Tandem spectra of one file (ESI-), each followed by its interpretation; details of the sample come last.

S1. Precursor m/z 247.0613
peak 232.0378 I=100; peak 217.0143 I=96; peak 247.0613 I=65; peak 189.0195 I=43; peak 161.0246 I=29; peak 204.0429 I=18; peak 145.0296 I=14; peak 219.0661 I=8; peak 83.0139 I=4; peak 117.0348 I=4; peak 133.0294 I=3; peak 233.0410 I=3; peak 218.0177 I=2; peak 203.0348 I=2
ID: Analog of reticulol (COc1c(O)cc2cc(C)oc(=O)c2c1O); mass difference +26.0157, +C2H2. That gives C13H12O5 ([M-H]-). The scaffold is a hypothesis. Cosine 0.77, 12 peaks. Energy setting: 27.5.
Peaks: 133.0294: C8H5O2- loss of C5H6O3 | 145.0296: C9H5O2- loss of C4H6O3 | 161.0246: C9H5O3- loss of C4H6O2 | 203.0348: C11H7O4- loss of C2H4O | 204.0429: C11H8O4-• | 232.0378: C12H8O5-• | 247.0613: C13H11O5- precursor

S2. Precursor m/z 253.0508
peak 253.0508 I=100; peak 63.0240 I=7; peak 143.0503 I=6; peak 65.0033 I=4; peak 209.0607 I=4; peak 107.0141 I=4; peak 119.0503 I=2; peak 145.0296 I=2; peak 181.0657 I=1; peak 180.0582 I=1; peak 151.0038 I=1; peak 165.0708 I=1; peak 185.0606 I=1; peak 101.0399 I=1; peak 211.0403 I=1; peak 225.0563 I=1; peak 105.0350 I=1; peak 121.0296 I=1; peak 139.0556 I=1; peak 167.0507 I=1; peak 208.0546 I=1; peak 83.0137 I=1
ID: Chrysin, C15H10O4, [M-H]-, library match (level 2). SMILES O=c1cc(-c2ccccc2)oc2cc(O)cc(O)c12 The spectrum does not separate it from Daidzein (O=c1c(-c2ccc(O)cc2)coc2cc(O)ccc12). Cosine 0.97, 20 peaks. Energy setting: 27.5.
Peaks: 63.0240: C5H3- loss of C10H6O4 | 65.0033: C4HO- loss of C11H8O3 | 83.0137: C4H3O2- loss of C11H6O2 | 101.0399: C8H5- loss of C7H4O4 | 139.0556: C11H7- loss of C4H2O4 | 145.0296: C9H5O2- loss of C6H4O2 | 165.0708: C13H9- loss of C2O4 | 167.0507: C12H7O- loss of C3H2O3 | 180.0582: C13H8O-• | 181.0657: C13H9O- loss of C2O3 | 209.0607: C14H9O2- loss of CO2 | 211.0403: C13H7O3- loss of C2H2O | 225.0563: C14H9O3- loss of CO | 253.0508: C15H9O4- precursor

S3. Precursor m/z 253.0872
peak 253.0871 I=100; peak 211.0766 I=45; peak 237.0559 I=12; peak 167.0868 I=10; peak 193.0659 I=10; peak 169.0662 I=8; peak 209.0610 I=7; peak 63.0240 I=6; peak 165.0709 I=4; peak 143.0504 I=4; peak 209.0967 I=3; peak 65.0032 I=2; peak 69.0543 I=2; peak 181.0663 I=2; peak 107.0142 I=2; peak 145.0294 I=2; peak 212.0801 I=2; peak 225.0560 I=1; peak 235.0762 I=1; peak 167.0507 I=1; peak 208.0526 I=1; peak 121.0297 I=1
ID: Ion formula C16H13O3-; adduct and structure open. (p = 1.00). Energy setting: 27.5.
Peaks: 63.0240: C5H3- loss of C11H10O3 | 65.0032: C4HO- loss of C12H12O2 | 143.0504: C10H7O- loss of C6H6O2 | 145.0294: C9H5O2- loss of C7H8O | 165.0709: C13H9- loss of C3H4O3 | 167.0868: C13H11- loss of C3H2O3 | 169.0662: C12H9O- loss of C4H4O2 | 181.0663: C13H9O- loss of C3H4O2 | 193.0659: C14H9O- loss of C2H4O2 | 209.0610: C14H9O2- loss of C2H4O | 209.0967: C15H13O- loss of CO2 | 211.0766: C14H11O2- loss of C2H2O | 237.0559: C15H9O3- loss of CH4 | 253.0871: C16H13O3- precursor

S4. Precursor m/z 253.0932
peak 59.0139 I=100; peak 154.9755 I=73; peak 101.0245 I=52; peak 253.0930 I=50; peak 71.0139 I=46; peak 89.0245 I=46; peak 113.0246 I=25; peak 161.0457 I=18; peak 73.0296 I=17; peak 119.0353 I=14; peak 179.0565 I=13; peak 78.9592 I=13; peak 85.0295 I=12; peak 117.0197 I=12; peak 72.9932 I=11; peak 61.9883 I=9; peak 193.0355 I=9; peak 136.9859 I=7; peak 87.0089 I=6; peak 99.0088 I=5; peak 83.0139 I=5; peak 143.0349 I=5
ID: Ion formula C9H17O8-; adduct and structure open. (p = 0.94). Energy setting: 27.5.
Peaks: 59.0139: C2H3O2- loss of C7H14O6 | 71.0139: C3H3O2- loss of C6H14O6 | 72.9932: C2HO3- loss of C7H16O5 | 73.0296: C3H5O2- loss of C6H12O6 | 83.0139: C4H3O2- loss of C5H14O6 | 85.0295: C4H5O2- loss of C5H12O6 | 87.0089: C3H3O3- loss of C6H14O5 | 89.0245: C3H5O3- loss of C6H12O5 | 99.0088: C4H3O3- loss of C5H14O5 | 101.0245: C4H5O3- loss of C5H12O5 | 113.0246: C5H5O3- loss of C4H12O5 | 117.0197: C4H5O4- loss of C5H12O4 | 119.0353: C4H7O4- loss of C5H10O4 | 143.0349: C6H7O4- loss of C3H10O4 | 161.0457: C6H9O5- loss of C3H8O3 | 179.0565: C6H11O6- loss of C3H6O2 | 193.0355: C6H9O7- loss of C3H8O | 253.0930: C9H17O8- precursor

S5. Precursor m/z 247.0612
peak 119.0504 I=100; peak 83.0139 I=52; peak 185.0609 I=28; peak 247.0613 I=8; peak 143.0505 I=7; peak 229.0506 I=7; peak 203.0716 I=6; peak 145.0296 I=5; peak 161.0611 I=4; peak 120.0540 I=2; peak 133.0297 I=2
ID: Likely formula C13H12O5 ([M-H]-, ion C13H11O5-). (p = 0.99). Energy setting: 27.5.
Peaks: 83.0139: C4H3O2- loss of C9H8O3 | 119.0504: C8H7O- loss of C5H4O4 | 143.0505: C10H7O- loss of C3H4O4 | 145.0296: C9H5O2- loss of C4H6O3 | 185.0609: C12H9O2- loss of CH2O3 | 203.0716: C12H11O3- loss of CO2 | 229.0506: C13H9O4- loss of H2O | 247.0613: C13H11O5- precursor
Possible structures for C13H12O5 [M-H]- (probability): CC(=O)C1=C(O)C(Cc2ccc(O)cc2)OC1=O, p=0.11 | CC(=O)C1=C(O)CC(c2ccc(O)cc2)OC1=O (in silico), p=0.07 | 6-[(E)-2-(4-hydroxyphenyl)ethenyl]-2H-pyran-2,3,4-triol, OC1=C(O)C(O)OC(C=Cc2ccc(O)cc2)=C1, p=0.05 | O=C(O)CC(=O)C=C(O)C=Cc1ccc(O)cc1 (in silico), p=0.04 | not listed, p=0.73

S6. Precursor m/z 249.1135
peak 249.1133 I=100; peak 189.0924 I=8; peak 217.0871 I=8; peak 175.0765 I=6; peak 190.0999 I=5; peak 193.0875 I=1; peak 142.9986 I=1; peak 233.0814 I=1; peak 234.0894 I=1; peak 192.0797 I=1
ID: Ion formula C14H17O4-; adduct and structure open. (p = 1.00). Energy setting: 27.5.
Peaks: 175.0765: C11H11O2- loss of C3H6O2 | 189.0924: C12H13O2- loss of C2H4O2 | 190.0999: C12H14O2-• | 193.0875: C11H13O3- loss of C3H4O | 217.0871: C13H13O3- loss of CH4O | 233.0814: C13H13O4- loss of CH4 | 249.1133: C14H17O4- precursor

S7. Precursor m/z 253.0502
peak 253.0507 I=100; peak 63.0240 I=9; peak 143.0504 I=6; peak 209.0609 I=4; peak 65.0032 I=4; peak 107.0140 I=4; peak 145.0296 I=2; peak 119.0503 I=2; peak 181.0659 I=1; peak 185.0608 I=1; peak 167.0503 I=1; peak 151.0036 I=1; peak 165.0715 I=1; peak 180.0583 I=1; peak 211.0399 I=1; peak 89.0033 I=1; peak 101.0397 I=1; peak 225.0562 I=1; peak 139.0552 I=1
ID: Putatively Chrysin (C15H10O4, [M-H]-): O=c1cc(-c2ccccc2)oc2cc(O)cc(O)c12 The spectrum does not separate it from Daidzein (O=c1c(-c2ccc(O)cc2)coc2cc(O)ccc12). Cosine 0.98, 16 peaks. Energy setting: 27.5.
Peaks: 63.0240: C5H3- loss of C10H6O4 | 65.0032: C4HO- loss of C11H8O3 | 101.0397: C8H5- loss of C7H4O4 | 145.0296: C9H5O2- loss of C6H4O2 | 165.0715: C13H9- loss of C2O4 | 167.0503: C12H7O- loss of C3H2O3 | 180.0583: C13H8O-• | 181.0659: C13H9O- loss of C2O3 | 209.0609: C14H9O2- loss of CO2 | 211.0399: C13H7O3- loss of C2H2O | 253.0507: C15H9O4- precursor

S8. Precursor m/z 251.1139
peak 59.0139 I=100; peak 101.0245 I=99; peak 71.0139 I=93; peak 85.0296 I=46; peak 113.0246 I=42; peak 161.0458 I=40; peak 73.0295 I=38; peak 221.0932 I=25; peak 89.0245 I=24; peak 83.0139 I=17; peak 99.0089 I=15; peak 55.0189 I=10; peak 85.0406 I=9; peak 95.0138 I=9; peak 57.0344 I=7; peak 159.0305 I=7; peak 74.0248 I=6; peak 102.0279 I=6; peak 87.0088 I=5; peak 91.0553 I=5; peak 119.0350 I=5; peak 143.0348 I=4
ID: Likely formula C10H20O7 ([M-H]-, ion C10H19O7-). (p = 0.98). Energy setting: 27.5.
Peaks: 55.0189: C3H3O- loss of C7H16O6 | 57.0344: C3H5O- loss of C7H14O6 | 59.0139: C2H3O2- loss of C8H16O5 | 71.0139: C3H3O2- loss of C7H16O5 | 73.0295: C3H5O2- loss of C7H14O5 | 83.0139: C4H3O2- loss of C6H16O5 | 85.0296: C4H5O2- loss of C6H14O5 | 87.0088: C3H3O3- loss of C7H16O4 | 89.0245: C3H5O3- loss of C7H14O4 | 91.0553: C7H7- loss of C3H12O7 | 95.0138: C5H3O2- loss of C5H16O5 | 99.0089: C4H3O3- loss of C6H16O4 | 101.0245: C4H5O3- loss of C6H14O4 | 113.0246: C5H5O3- loss of C5H14O4 | 119.0350: C4H7O4- loss of C6H12O3 | 161.0458: C6H9O5- loss of C4H10O2

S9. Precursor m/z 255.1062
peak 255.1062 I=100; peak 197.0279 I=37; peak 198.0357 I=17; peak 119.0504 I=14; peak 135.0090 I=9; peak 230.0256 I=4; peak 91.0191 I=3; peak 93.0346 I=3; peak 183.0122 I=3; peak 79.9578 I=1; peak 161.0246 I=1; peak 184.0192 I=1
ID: Likely formula C13H20O3S ([M-H]-, ion C13H19O3S-). (p = 0.95). Energy setting: 27.5.
Peaks: 93.0346: C6H5O- loss of C7H14O2S | 119.0504: C8H7O- loss of C5H12O2S | 183.0122: C8H7O3S- loss of C5H12 | 197.0279: C9H9O3S- loss of C4H10 | 198.0357: C9H10O3S-• | 255.1062: C13H19O3S- precursor
Possible structures for C13H20O3S [M-H]- (probability): 4-(2,4-dimethylpentan-2-yl)benzenesulfonic acid, CC(C)CC(C)(C)c1ccc(S(=O)(=O)O)cc1, p=0.20 | 4-(2,3,3-trimethylbutan-2-yl)benzenesulfonic acid, CC(C)(C)C(C)(C)c1ccc(S(=O)(=O)O)cc1, p=0.04 | not listed, p=0.76

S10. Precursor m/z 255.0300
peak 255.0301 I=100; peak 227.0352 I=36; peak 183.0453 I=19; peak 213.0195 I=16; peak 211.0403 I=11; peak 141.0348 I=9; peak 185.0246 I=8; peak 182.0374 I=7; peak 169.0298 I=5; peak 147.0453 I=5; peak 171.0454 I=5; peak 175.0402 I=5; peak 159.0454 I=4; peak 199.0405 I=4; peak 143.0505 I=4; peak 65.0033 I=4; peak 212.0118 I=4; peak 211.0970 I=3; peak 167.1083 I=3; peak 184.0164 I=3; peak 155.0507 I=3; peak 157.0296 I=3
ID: Likely formula C14H8O5 ([M-H]-, ion C14H7O5-). (p = 0.96). Energy setting: 27.5.
Peaks: 65.0033: C4HO- loss of C10H6O4 | 155.0507: C11H7O- loss of C3O4 | 171.0454: C11H7O2- loss of C3O3 | 183.0453: C12H7O2- loss of C2O3 | 199.0405: C12H7O3- loss of C2O2 | 211.0403: C13H7O3- loss of CO2 | 227.0352: C13H7O4- loss of CO | 255.0301: C14H7O5- precursor

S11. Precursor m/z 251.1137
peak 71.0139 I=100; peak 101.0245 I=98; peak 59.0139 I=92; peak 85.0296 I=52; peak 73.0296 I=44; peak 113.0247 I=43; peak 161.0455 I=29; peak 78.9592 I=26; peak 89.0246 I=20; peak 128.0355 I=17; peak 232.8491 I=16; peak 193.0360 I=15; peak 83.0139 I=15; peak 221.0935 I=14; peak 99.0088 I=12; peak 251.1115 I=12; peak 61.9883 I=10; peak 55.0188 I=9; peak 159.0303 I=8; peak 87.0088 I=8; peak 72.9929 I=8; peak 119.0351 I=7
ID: Ion formula C10H19O7-; adduct and structure open. (p = 1.00). Energy setting: 27.5.
Peaks: 55.0188: C3H3O- loss of C7H16O6 | 59.0139: C2H3O2- loss of C8H16O5 | 71.0139: C3H3O2- loss of C7H16O5 | 72.9929: C2HO3- loss of C8H18O4 | 73.0296: C3H5O2- loss of C7H14O5 | 83.0139: C4H3O2- loss of C6H16O5 | 85.0296: C4H5O2- loss of C6H14O5 | 87.0088: C3H3O3- loss of C7H16O4 | 89.0246: C3H5O3- loss of C7H14O4 | 99.0088: C4H3O3- loss of C6H16O4 | 101.0245: C4H5O3- loss of C6H14O4 | 113.0247: C5H5O3- loss of C5H14O4 | 119.0351: C4H7O4- loss of C6H12O3 | 161.0455: C6H9O5- loss of C4H10O2 | 193.0360: C6H9O7- loss of C4H10 | 251.1115: C10H19O7- precursor

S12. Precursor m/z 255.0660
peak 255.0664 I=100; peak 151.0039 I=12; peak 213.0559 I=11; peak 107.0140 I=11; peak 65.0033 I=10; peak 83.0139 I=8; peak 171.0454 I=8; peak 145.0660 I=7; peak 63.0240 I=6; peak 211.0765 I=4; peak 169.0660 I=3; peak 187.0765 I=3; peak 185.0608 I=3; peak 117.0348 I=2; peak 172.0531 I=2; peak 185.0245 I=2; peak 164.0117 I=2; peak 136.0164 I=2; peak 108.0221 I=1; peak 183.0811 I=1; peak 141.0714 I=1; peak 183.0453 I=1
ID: [M-H]- of Pinocembrin (C15H12O4); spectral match. O=C1CC(c2ccccc2)Oc2cc(O)cc(O)c21. Energy setting: 27.5.
Peaks: 63.0240: C5H3- loss of C10H8O4 | 65.0033: C4HO- loss of C11H10O3 | 83.0139: C4H3O2- loss of C11H8O2 | 108.0221: C6H4O2-• | 136.0164: C7H4O3-• | 141.0714: C11H9- loss of C4H2O4 | 169.0660: C12H9O- loss of C3H2O3 | 171.0454: C11H7O2- loss of C4H4O2 | 172.0531: C11H8O2-• | 183.0811: C13H11O- loss of C2O3 | 185.0608: C12H9O2- loss of C3H2O2 | 211.0765: C14H11O2- loss of CO2 | 213.0559: C13H9O3- loss of C2H2O | 255.0664: C15H11O4- precursor

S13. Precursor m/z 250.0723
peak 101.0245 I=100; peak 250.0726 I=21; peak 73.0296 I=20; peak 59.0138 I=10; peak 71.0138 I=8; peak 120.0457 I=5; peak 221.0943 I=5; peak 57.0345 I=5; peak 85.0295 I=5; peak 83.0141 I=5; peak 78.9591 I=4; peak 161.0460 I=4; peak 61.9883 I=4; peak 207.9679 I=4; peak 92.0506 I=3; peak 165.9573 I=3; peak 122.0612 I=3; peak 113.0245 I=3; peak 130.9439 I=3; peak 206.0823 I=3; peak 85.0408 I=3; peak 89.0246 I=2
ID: Ion formula C12H12NO5-; adduct and structure open. (p = 0.98). Energy setting: 27.5.
Peaks: 57.0345: C3H5O- loss of C9H7NO4 | 59.0138: C2H3O2- loss of C10H9NO3 | 71.0138: C3H3O2- loss of C9H9NO3 | 73.0296: C3H5O2- loss of C9H7NO3 | 83.0141: C4H3O2- loss of C8H9NO3 | 85.0295: C4H5O2- loss of C8H7NO3 | 101.0245: C4H5O3- loss of C8H7NO2 | 120.0457: C7H6NO- loss of C5H6O4 | 250.0726: C12H12NO5- precursor

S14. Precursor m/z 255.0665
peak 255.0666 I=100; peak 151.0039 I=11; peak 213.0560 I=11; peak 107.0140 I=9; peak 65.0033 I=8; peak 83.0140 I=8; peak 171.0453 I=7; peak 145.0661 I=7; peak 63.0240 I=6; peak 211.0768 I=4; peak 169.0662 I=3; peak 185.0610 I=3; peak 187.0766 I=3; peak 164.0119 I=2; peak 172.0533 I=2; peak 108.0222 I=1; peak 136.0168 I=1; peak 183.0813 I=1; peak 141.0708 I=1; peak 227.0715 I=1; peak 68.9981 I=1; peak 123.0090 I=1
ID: Pinocembrin, C15H12O4, [M-H]-, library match (level 2). SMILES c1cccc(C2CC(=O)c3c(O)cc(O)cc3O2)c1. Energy setting: 27.5.
Peaks: 63.0240: C5H3- loss of C10H8O4 | 65.0033: C4HO- loss of C11H10O3 | 68.9981: C3HO2- loss of C12H10O2 | 83.0140: C4H3O2- loss of C11H8O2 | 108.0222: C6H4O2-• | 136.0168: C7H4O3-• | 141.0708: C11H9- loss of C4H2O4 | 169.0662: C12H9O- loss of C3H2O3 | 171.0453: C11H7O2- loss of C4H4O2 | 172.0533: C11H8O2-• | 183.0813: C13H11O- loss of C2O3 | 185.0610: C12H9O2- loss of C3H2O2 | 211.0768: C14H11O2- loss of CO2 | 213.0560: C13H9O3- loss of C2H2O | 227.0715: C14H11O3- loss of CO | 255.0666: C15H11O4- precursor

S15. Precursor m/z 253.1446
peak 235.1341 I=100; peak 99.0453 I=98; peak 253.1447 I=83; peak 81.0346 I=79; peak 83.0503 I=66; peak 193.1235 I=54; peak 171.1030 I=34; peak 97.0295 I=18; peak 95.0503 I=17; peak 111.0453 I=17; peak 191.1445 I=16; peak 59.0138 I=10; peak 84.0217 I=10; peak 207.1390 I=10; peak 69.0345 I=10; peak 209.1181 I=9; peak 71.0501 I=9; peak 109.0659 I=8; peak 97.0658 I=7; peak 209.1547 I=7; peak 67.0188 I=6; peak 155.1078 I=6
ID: Ion formula C14H21O4-; adduct and structure open. (p = 1.00). Energy setting: 27.5.
Peaks: 59.0138: C2H3O2- loss of C12H18O2 | 67.0188: C4H3O- loss of C10H18O3 | 69.0345: C4H5O- loss of C10H16O3 | 71.0501: C4H7O- loss of C10H14O3 | 81.0346: C5H5O- loss of C9H16O3 | 83.0503: C5H7O- loss of C9H14O3 | 95.0503: C6H7O- loss of C8H14O3 | 97.0295: C5H5O2- loss of C9H16O2 | 97.0658: C6H9O- loss of C8H12O3 | 99.0453: C5H7O2- loss of C9H14O2 | 109.0659: C7H9O- loss of C7H12O3 | 111.0453: C6H7O2- loss of C8H14O2 | 155.1078: C9H15O2- loss of C5H6O2 | 171.1030: C9H15O3- loss of C5H6O | 191.1445: C13H19O- loss of CH2O3 | 193.1235: C12H17O2- loss of C2H4O2 | 207.1390: C13H19O2- loss of CH2O2 | 209.1181: C12H17O3- loss of C2H4O | 209.1547: C13H21O2- loss of CO2 | 235.1341: C14H19O3- loss of H2O | 253.1447: C14H21O4- precursor

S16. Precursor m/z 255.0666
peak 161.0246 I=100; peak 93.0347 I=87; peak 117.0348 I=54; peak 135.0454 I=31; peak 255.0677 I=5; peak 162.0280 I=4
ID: Ion formula C15H11O4-; adduct and structure open. (p = 1.00). Energy setting: 27.5.
Peaks: 93.0347: C6H5O- loss of C9H6O3 | 117.0348: C8H5O- loss of C7H6O3 | 135.0454: C8H7O2- loss of C7H4O2 | 161.0246: C9H5O3- loss of C6H6O | 255.0677: C15H11O4- precursor

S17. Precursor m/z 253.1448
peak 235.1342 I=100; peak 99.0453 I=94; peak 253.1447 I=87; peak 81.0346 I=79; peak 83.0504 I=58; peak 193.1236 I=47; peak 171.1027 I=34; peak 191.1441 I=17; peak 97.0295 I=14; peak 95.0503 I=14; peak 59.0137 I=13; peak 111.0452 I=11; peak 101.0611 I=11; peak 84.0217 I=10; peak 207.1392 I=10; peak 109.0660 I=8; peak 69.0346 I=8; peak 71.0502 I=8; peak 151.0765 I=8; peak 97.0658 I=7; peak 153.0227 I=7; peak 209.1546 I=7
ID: Ion formula C14H21O4-; adduct and structure open. (p = 1.00). Energy setting: 27.5.
Peaks: 59.0137: C2H3O2- loss of C12H18O2 | 69.0346: C4H5O- loss of C10H16O3 | 71.0502: C4H7O- loss of C10H14O3 | 81.0346: C5H5O- loss of C9H16O3 | 83.0504: C5H7O- loss of C9H14O3 | 95.0503: C6H7O- loss of C8H14O3 | 97.0295: C5H5O2- loss of C9H16O2 | 97.0658: C6H9O- loss of C8H12O3 | 99.0453: C5H7O2- loss of C9H14O2 | 101.0611: C5H9O2- loss of C9H12O2 | 109.0660: C7H9O- loss of C7H12O3 | 111.0452: C6H7O2- loss of C8H14O2 | 151.0765: C9H11O2- loss of C5H10O2 | 171.1027: C9H15O3- loss of C5H6O | 191.1441: C13H19O- loss of CH2O3 | 193.1236: C12H17O2- loss of C2H4O2 | 207.1392: C13H19O2- loss of CH2O2 | 209.1546: C13H21O2- loss of CO2 | 235.1342: C14H19O3- loss of H2O | 253.1447: C14H21O4- precursor

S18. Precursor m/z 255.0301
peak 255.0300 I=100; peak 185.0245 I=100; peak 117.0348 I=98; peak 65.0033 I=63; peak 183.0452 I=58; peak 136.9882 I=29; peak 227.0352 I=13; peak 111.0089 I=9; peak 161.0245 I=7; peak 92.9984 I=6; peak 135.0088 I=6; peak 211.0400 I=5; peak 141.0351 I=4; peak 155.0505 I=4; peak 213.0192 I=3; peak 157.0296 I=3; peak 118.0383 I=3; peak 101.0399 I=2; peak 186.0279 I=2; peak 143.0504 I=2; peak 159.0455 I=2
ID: Ion formula C14H7O5-; adduct and structure open. (p = 1.00). Energy setting: 27.5.
Peaks: 65.0033: C4HO- loss of C10H6O4 | 183.0452: C12H7O2- loss of C2O3 | 211.0400: C13H7O3- loss of CO2 | 227.0352: C13H7O4- loss of CO | 255.0300: C14H7O5- precursor

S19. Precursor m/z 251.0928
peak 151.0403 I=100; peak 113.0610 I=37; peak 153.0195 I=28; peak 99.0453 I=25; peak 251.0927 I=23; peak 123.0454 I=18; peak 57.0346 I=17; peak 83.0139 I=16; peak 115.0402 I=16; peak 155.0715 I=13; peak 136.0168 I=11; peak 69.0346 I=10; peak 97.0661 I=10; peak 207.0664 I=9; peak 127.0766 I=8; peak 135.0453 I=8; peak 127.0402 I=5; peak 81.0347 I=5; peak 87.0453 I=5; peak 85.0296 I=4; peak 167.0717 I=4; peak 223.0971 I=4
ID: Ion formula C13H15O5-; adduct and structure open. (p = 1.00). Energy setting: 27.5.
Peaks: 57.0346: C3H5O- loss of C10H10O4 | 69.0346: C4H5O- loss of C9H10O4 | 81.0347: C5H5O- loss of C8H10O4 | 83.0139: C4H3O2- loss of C9H12O3 | 85.0296: C4H5O2- loss of C9H10O3 | 87.0453: C4H7O2- loss of C9H8O3 | 97.0661: C6H9O- loss of C7H6O4 | 99.0453: C5H7O2- loss of C8H8O3 | 113.0610: C6H9O2- loss of C7H6O3 | 115.0402: C5H7O3- loss of C8H8O2 | 123.0454: C7H7O2- loss of C6H8O3 | 127.0402: C6H7O3- loss of C7H8O2 | 127.0766: C7H11O2- loss of C6H4O3 | 135.0453: C8H7O2- loss of C5H8O3 | 136.0168: C7H4O3-• | 151.0403: C8H7O3- loss of C5H8O2 | 153.0195: C7H5O4- loss of C6H10O | 155.0715: C8H11O3- loss of C5H4O2 | 167.0717: C9H11O3- loss of C4H4O2 | 207.0664: C11H11O4- loss of C2H4O | 251.0927: C13H15O5- precursor

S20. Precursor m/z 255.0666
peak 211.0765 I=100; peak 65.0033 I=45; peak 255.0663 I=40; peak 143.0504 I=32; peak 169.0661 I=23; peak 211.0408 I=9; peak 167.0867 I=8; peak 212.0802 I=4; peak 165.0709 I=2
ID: Ion formula C15H11O4-; adduct and structure open. (p = 1.00). Energy setting: 27.5.
Peaks: 65.0033: C4HO- loss of C11H10O3 | 143.0504: C10H7O- loss of C5H4O3 | 167.0867: C13H11- loss of C2O4 | 169.0661: C12H9O- loss of C3H2O3 | 211.0408: C13H7O3- loss of C2H4O | 211.0765: C14H11O2- loss of CO2 | 255.0663: C15H11O4- precursor

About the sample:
Species named by the depositors: Scutellaria barbata
Mass spectrometer: Q Exactive
Study: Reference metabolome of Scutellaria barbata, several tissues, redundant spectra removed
